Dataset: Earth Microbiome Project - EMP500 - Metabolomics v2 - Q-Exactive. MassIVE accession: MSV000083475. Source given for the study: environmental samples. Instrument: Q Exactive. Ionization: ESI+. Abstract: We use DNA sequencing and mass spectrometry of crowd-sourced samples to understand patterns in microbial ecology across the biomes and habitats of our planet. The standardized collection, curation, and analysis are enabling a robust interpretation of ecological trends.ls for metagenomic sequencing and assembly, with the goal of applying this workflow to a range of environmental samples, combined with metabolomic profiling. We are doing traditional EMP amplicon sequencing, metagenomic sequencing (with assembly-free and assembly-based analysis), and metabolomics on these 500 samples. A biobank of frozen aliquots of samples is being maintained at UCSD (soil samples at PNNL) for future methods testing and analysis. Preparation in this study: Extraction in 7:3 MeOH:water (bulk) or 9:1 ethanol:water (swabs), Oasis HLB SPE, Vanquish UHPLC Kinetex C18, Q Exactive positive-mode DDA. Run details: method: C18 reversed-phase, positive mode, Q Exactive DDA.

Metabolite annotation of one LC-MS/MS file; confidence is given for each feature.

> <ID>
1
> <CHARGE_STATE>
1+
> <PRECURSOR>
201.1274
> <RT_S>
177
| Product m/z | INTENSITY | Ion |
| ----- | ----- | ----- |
| 57.0339 | 23 | C3H5O+ |
| 75.9497 | 22 |  |
| 81.0699 | 30 | C6H9+ |
| 93.0700 | 29 | C7H9+ |
| 105.0700 | 65 | C8H9+ loss of C6H8O |
| 117.0695 | 27 | C9H9+ loss of C5H8O |
| 121.0644 | 25 | C8H9O+ loss of C6H8 |
| 131.0852 | 146 | C10H11+ loss of C4H6O |
| 133.1016 | 35 | C10H13+ loss of C4H4O |
| 142.0783 | 37 | C11H10+• |
| 143.0853 | 38 | C11H11+ loss of C3H6O |
| 145.0650 | 122 | C10H9O+ loss of C4H8 |
| 145.1013 | 245 | C11H13+ loss of C3H4O |
| 155.0854 | 81 | C12H11+ loss of C2H6O |
| 157.1013 | 284 | C12H13+ loss of C2H4O |
| 159.0804 | 251 | C11H11O+ loss of C3H6 |
| 159.1165 | 102 | C12H15+ loss of C2H2O |
| 168.0930 | 74 | C13H12+• |
| 171.1169 | 68 | C13H15+ loss of CH2O |
| 173.0963 | 30 | C12H13O+ loss of C2H4 |
| 173.1325 | 220 | C13H17+ loss of CO |
| 183.1167 | 173 | C14H15+ loss of H2O |
| 186.1030 | 26 |  |
| 201.1271 | 999 | C14H17O+ precursor |
//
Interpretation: The ion is C14H17O+.

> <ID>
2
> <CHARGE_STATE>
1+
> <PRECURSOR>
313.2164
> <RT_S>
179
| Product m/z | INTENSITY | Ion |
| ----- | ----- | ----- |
| 71.0374 | 36 |  |
| 81.0700 | 47 | C6H9+ |
| 91.0542 | 44 | C7H7+ |
| 93.0700 | 70 | C7H9+ |
| 95.0855 | 82 | C7H11+ |
| 105.0698 | 58 | C8H9+ |
| 107.0856 | 68 | C8H11+ |
| 119.0854 | 59 | C9H11+ |
| 121.1016 | 54 |  |
| 131.0855 | 87 | C10H11+ |
| 133.1015 | 109 | C10H13+ |
| 145.1009 | 126 | C11H13+ |
| 147.1172 | 73 | C11H15+ |
| 157.1013 | 61 | C12H13+ |
| 159.1166 | 67 | C12H15+ |
| 161.0971 | 42 | C11H13O+ |
| 171.1176 | 42 | C13H15+ |
| 174.0797 | 36 |  |
| 175.1121 | 57 | C12H15O+ |
| 183.1159 | 69 |  |
| 197.1314 | 48 |  |
| 201.1269 | 71 | C14H17O+ |
| 211.1470 | 41 |  |
| 223.1475 | 59 | C17H19+ loss of C4H10O2 |
| 227.1456 | 42 |  |
| 235.1474 | 34 | C18H19+ loss of C3H10O2 |
| 239.1434 | 78 | C17H19O+ loss of C4H10O |
| 241.1586 | 37 | C17H21O+ loss of C4H8O |
| 253.1590 | 41 | C18H21O+ loss of C3H8O |
| 253.1962 | 42 | C19H25+ loss of C2H4O2 |
| 267.1380 | 116 |  |
| 269.1918 | 37 |  |
| 277.1962 | 71 | C21H25+ loss of 2 H2O |
| 285.1484 | 78 |  |
| 295.2061 | 205 | C21H27O+ loss of H2O |
| 313.2162 | 999 | C21H29O2+ precursor |
//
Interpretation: The ion is C21H29O2+. Class: Steroids and steroid derivatives.
Candidates, with the chance of each: 0.30 Alfadolone, CC12CC(=O)C3C(CCC4CC(O)CCC43C)C1CCC2C(=O)CO as [M+H-2H2O]+; 0.09 3alpha-hydroxy-7-ene-6,20-dione, CC(=O)C1CCC2C3=CC(=O)C4CC(O)CCC4(C)C3CCC12C as [M+H-H2O]+; 0.09 CC(=O)C1CCC2(C)C(CC(=O)C3C4CCC(=O)C4(C)CCC32)C1 as [M+H-H2O]+; 0.08 C#CC1(O)CCC2C3C(=O)CC4CC(O)CCC4(C)C3CCC21C as [M+H-H2O]+; 0.44 not listed

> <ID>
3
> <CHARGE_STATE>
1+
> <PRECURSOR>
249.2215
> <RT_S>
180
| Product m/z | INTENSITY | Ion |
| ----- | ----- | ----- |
| 55.0548 | 84 | C4H7+ |
| 67.0546 | 442 | C5H7+ |
| 69.0702 | 111 | C5H9+ |
| 79.0545 | 148 | C6H7+ |
| 81.0700 | 333 | C6H9+ |
| 83.0858 | 114 | C6H11+ |
| 86.0602 | 37 |  |
| 93.0700 | 241 | C7H9+ |
| 95.0856 | 432 | C7H11+ |
| 97.0647 | 56 | C6H9O+ |
| 97.1012 | 76 | C7H13+ |
| 107.0856 | 280 | C8H11+ |
| 109.1013 | 285 | C8H13+ |
| 121.1012 | 425 |  |
| 123.1170 | 63 | C9H15+ |
| 133.1017 | 42 | C10H13+ |
| 135.1168 | 999 | C10H15+ |
| 147.1168 | 51 | C11H15+ |
| 149.1326 | 430 | C11H17+ |
| 150.9278 | 31 |  |
| 161.1329 | 38 |  |
| 164.1071 | 259 |  |
| 175.1485 | 77 | C13H19+ loss of C4H10O |
| 231.2108 | 297 | C17H27+ loss of H2O |
| 249.2212 | 612 | C17H29O+ precursor |
//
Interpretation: The ion is C17H29O+.
